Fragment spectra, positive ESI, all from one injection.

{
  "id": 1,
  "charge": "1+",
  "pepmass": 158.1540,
  "ions": [[102.0915,34,"C5H12NO+ (C4H8 lost)"],[125.0029,3],[158.1542,100,"C9H20NO+ (precursor)"]]
}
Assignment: C9H20NO+; most likely C9H19NO as [M+H]+. No structure assigned. RT = 691 s

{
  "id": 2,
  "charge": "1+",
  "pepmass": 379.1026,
  "ions": [[113.0233,17,"C5H5O3+"],[131.0339,41,"C5H7O4+"],[247.0602,83,"C13H11O5+"],[261.0396,100,"C13H9O6+"],[315.0497,78,"C16H11O7+ (C2H8O2 lost)"],[347.0789,6]]
}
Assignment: Ion formula probably C18H19O9+. RT = 734 s

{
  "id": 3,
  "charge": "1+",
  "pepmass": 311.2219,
  "ions": [[81.0702,17,"C6H9+"],[85.0650,18,"C5H9O+"],[93.0699,20,"C7H9+"],[95.0855,21,"C7H11+"],[107.0857,16,"C8H11+"],[109.1013,20,"C8H13+"],[125.0963,13,"C8H13O+"],[133.1013,17,"C10H13+"],[275.2006,100,"C18H27O2+ (2 H2O lost)"],[293.2118,43,"C18H29O3+ (H2O lost)"]]
}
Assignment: Composition C18H31O4+; not identified further. Class: Fatty Acyls. RT = 673 s

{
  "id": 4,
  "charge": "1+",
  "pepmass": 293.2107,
  "ions": [[81.0702,12,"C6H9+"],[93.0701,12,"C7H9+"],[95.0857,20,"C7H11+"],[119.0857,12,"C9H11+"],[131.0857,11,"C10H11+"],[133.1016,11,"C10H13+"],[135.0802,11,"C9H11O+"],[257.1908,11,"C18H25O+ (2 H2O lost)"],[275.2008,100,"C18H27O2+ (H2O lost)"],[293.2108,60,"C18H29O3+ (precursor)"]]
}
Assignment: Composition C18H29O3+; not identified further. RT = 672 s

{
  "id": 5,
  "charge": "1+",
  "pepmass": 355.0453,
  "ions": [[295.0240,13],[341.0296,100,"C17H9O8+ (CH2 lost)"],[355.0454,29,"C18H11O8+ (precursor)"]]
}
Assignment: C18H11O8+; most likely C18H10O8 as [M+H]+. No structure assigned. RT = 691 s

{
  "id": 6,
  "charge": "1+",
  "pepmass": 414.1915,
  "ions": [[170.0446,6,"C7H8NO4+"],[183.1171,33,"C14H15+"],[185.1329,6,"C14H17+"],[196.0878,7],[211.1120,100,"C15H15O+"],[213.1273,31,"C15H17O+"],[239.1070,78,"C16H15O2+"],[318.1513,5],[336.1594,5,"C21H22NO3+ (C2H6O3 lost)"],[364.1574,5]]
}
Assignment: Composition C23H28NO6+; not identified further. RT = 700 s

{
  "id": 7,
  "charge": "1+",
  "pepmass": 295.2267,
  "ions": [[81.0702,64,"C6H9+"],[93.0700,48,"C7H9+"],[95.0855,55,"C7H11+"],[107.0855,38,"C8H11+"],[109.1016,36,"C8H13+"],[121.1013,54,"C9H13+"],[125.0963,43,"C8H13O+"],[135.1171,56,"C10H15+"],[147.1172,43,"C11H15+"],[277.2164,100,"C18H29O2+ (H2O lost)"]]
}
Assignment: Composition C18H31O3+; not identified further. RT = 643 s

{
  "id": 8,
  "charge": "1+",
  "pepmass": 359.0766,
  "ions": [[269.0441,15,"C15H9O5+ (C3H6O3 lost)"],[271.0602,72,"C15H11O5+ (C3H4O3 lost)"],[299.0549,67,"C16H11O6+ (C2H4O2 lost)"],[317.0658,20,"C16H13O7+ (C2H2O lost)"],[327.0500,100,"C17H11O7+ (CH4O lost)"],[359.0787,13,"C18H15O8+ (precursor)"]]
}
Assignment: Composition C18H15O8+; not identified further. RT = 716 s

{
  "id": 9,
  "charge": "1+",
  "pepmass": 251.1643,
  "ions": [[95.0857,8,"C7H11+"],[107.0857,6,"C8H11+"],[135.0806,9],[149.0960,10,"C10H13O+"],[177.1640,5,"C13H21+ (C2H2O3 lost)"],[187.1482,12,"C14H19+ (CH2O2 + H2O lost)"],[205.1590,100,"C14H21O+ (CH2O2 lost)"],[233.1539,83,"C15H21O2+ (H2O lost)"],[251.1644,36,"C15H23O3+ (precursor)"]]
}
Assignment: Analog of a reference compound (CC(C(=O)O)=C1CCC2(C)CCC(O)C(C)C2C1=O); mass difference -15.9949, -O. Likely C15H22O3, observed as [M+H]+. The link is tentative. RT = 720 s

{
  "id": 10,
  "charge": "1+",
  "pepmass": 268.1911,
  "ions": [[81.0701,59,"C6H9+"],[107.0856,57,"C8H11+"],[109.0649,33,"C7H9O+"],[127.0756,55,"C7H11O2+"],[145.1011,47,"C11H13+"],[173.1325,31,"C13H17+ (C2H9NO3 lost)"],[187.1483,56,"C14H19+ (CH7NO3 lost)"],[205.1593,40,"C14H21O+ (CH5NO2 lost)"],[215.1435,100,"C15H19O+ (2 H2O + NH3 lost)"],[233.1539,96,"C15H21O2+ (H2O + NH3 lost)"]]
}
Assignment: C15H26NO3+; most likely C15H22O3 as [M+NH4]+. No structure assigned. RT = 672 s

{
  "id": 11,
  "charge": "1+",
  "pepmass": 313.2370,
  "ions": [[81.0701,50,"C6H9+"],[93.0700,31,"C7H9+"],[95.0856,98,"C7H11+"],[107.0857,39,"C8H11+"],[109.1015,35,"C8H13+"],[113.0963,33,"C7H13O+"],[121.1014,50,"C9H13+"],[135.1169,45,"C10H15+"],[277.2160,100,"C18H29O2+ (2 H2O lost)"],[295.2267,39,"C18H31O3+ (H2O lost)"]]
}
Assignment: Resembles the [M+H-H2O]+ spectrum of FA 18:2;O3 (m/z 311.2217); the precursor differs by +H2. Ion formula C18H33O4+. The formula is firmer than the structure. RT = 643 s

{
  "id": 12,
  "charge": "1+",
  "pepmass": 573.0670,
  "ions": [[423.0499,5],[429.0601,20,"C24H13O8+"],[441.0606,21,"C25H13O8+"],[457.0558,56,"C25H13O9+"],[485.0513,100],[497.0513,6],[513.0460,34],[541.0403,95],[550.8414,4]]
}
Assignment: Composition C29H17O13+; not identified further. RT = 644 s

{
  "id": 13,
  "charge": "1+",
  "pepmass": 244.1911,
  "ions": [[81.0701,7,"C6H9+"],[83.0857,6,"C6H11+"],[95.0857,7,"C7H11+"],[107.0857,7,"C8H11+"],[121.1012,6,"C9H13+"],[163.1483,15,"C12H19+ (CH7NO3 lost)"],[180.1747,27,"C12H22N+ (CH2O2 + H2O lost)"],[181.1586,5,"C12H21O+ (CH5NO2 lost)"],[208.1698,5,"C13H22NO+ (2 H2O lost)"],[226.1805,100,"C13H24NO2+ (H2O lost)"]]
}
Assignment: C13H26NO3+; most likely C13H25NO3 as [M+H]+. No structure assigned. Class: Fatty Acyls. RT = 685 s.
Ranked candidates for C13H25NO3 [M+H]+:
13-amino-13-oxotridecanoic acid, NC(=O)CCCCCCCCCCCC(=O)O (in silico): 21%
something else: 79%

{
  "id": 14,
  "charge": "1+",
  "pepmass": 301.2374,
  "ions": [[81.0702,51,"C6H9+"],[95.0857,43,"C7H11+"],[109.1013,57,"C8H13+"],[121.1013,84,"C9H13+"],[123.1168,40,"C9H15+"],[135.1169,58,"C10H15+"],[149.1328,26,"C11H17+"],[205.1954,100,"C15H25+ (C2H8O4 lost)"],[223.2063,35,"C15H27O+ (C2H6O3 lost)"],[283.2265,28]]
}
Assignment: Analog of Avocadene 2-acetate (C=CCCCCCCCCCCCC(O)CC(CO)OC(C)=O); mass difference -28.0313, -C2H4. So [M+H]+ of C17H32O4. Reads as C2H4 fewer (chain two carbons shorter). The formula is firmer than the structure. RT = 723 s

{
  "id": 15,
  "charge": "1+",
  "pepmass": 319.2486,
  "ions": [[81.0702,24,"C6H9+"],[95.0856,26,"C7H11+"],[109.1014,35,"C8H13+"],[121.1013,56,"C9H13+"],[123.1169,32,"C9H15+"],[135.1170,46,"C10H15+"],[149.1328,20,"C11H17+"],[205.1954,100,"C15H25+"],[223.2061,45,"C15H27O+ (C2H8O4 lost)"],[283.2268,39,"C17H31O3+ (2 H2O lost)"]]
}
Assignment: C17H35O5+; most likely C17H34O5 as [M+H]+. No structure assigned. Class: Fatty Acyls. RT = 722 s

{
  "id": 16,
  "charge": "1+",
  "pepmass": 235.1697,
  "ions": [[93.0698,36,"C7H9+"],[95.0855,25,"C7H11+"],[107.0854,33,"C8H11+"],[111.0806,66,"C7H11O+"],[133.1017,33,"C10H13+"],[151.1118,49,"C10H15O+ (C5H8O lost)"],[170.9579,30],[175.1489,33,"C13H19+ (C2H4O2 lost)"],[217.1588,58,"C15H21O+ (H2O lost)"],[235.1696,100,"C15H23O2+ (precursor)"]]
}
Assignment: Composition C15H23O2+; not identified further. RT = 650 s

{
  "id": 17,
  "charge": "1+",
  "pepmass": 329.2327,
  "ions": [[81.0701,24,"C6H9+"],[95.0492,15,"C6H7O+"],[95.0856,100,"C7H11+"],[109.1014,21,"C8H13+"],[113.0964,39,"C7H13O+"],[121.1011,15,"C9H13+"],[125.0962,18,"C8H13O+"],[133.1014,18,"C10H13+"],[275.2007,74,"C18H27O2+ (3 H2O lost)"],[293.2117,38,"C18H29O3+ (2 H2O lost)"]]
}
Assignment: Composition C18H33O5+; not identified further. RT = 690 s

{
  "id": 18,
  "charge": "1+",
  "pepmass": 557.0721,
  "ions": [[203.0339,15,"C11H7O4+"],[442.0687,18,"C25H14O8+•"],[458.0635,14,"C25H14O9+•"],[486.0585,57,"C26H14O10+•"],[497.0505,16],[502.0533,13,"C26H14O11+•"],[525.0455,46],[526.0533,65],[542.0485,96],[557.0720,100,"C29H17O12+ (precursor)"]]
}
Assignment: C29H17O12+; most likely C29H16O12 as [M+H]+. No structure assigned. RT = 692 s.
Ranked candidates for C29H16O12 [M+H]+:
Morakotin D, COc1cc(O)c2c(c1)C(=O)c1c(c(O)cc(O)c1-c1c(O)cc(O)c3c1C(=O)c1cc(O)cc(O)c1C3=O)C2=O: 7%
COc1c2c(cc(O)c1-c1c(O)cc3c(c1O)C(=O)c1c(O)cc(O)cc1C3=O)C(=O)c1cc(O)cc(O)c1C2=O (in silico): 6%
COc1cc(O)c2c(c1-c1c(O)cc(O)c3c1C(=O)c1cc(O)cc(O)c1C3=O)C(=O)c1cc(O)cc(O)c1C2=O (in silico): 3%
something else: 84%

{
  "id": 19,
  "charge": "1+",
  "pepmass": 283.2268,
  "ions": [[81.0702,34,"C6H9+"],[95.0857,32,"C7H11+"],[101.0599,30,"C5H9O2+"],[109.1015,31,"C8H13+"],[121.1013,85,"C9H13+"],[123.1171,26,"C9H15+"],[135.1170,56,"C10H15+"],[205.1954,100,"C15H25+ (C2H6O3 lost)"],[223.2061,48,"C15H27O+ (C2H4O2 lost)"],[283.2271,39,"C17H31O3+ (precursor)"]]
}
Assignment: Composition C17H31O3+; not identified further. RT = 726 s

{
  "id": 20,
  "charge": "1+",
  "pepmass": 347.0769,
  "ions": [[80.9481,9],[113.0232,17,"C5H5O3+"],[131.0340,47,"C5H7O4+"],[247.0602,79,"C13H11O5+"],[261.0396,100,"C13H9O6+ (C4H6O2 lost)"],[315.0497,66,"C16H11O7+ (CH4O lost)"]]
}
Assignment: Ion formula probably C17H15O8+. RT = 730 s

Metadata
Organism or sample type: Fusarium culmorum
Mass spectrometer: Q-Exactive
Preparation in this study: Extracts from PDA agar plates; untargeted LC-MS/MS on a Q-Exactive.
Medium: PDA agar
Treatment: monoculture
Study: Fusarium - Serratia Interaction
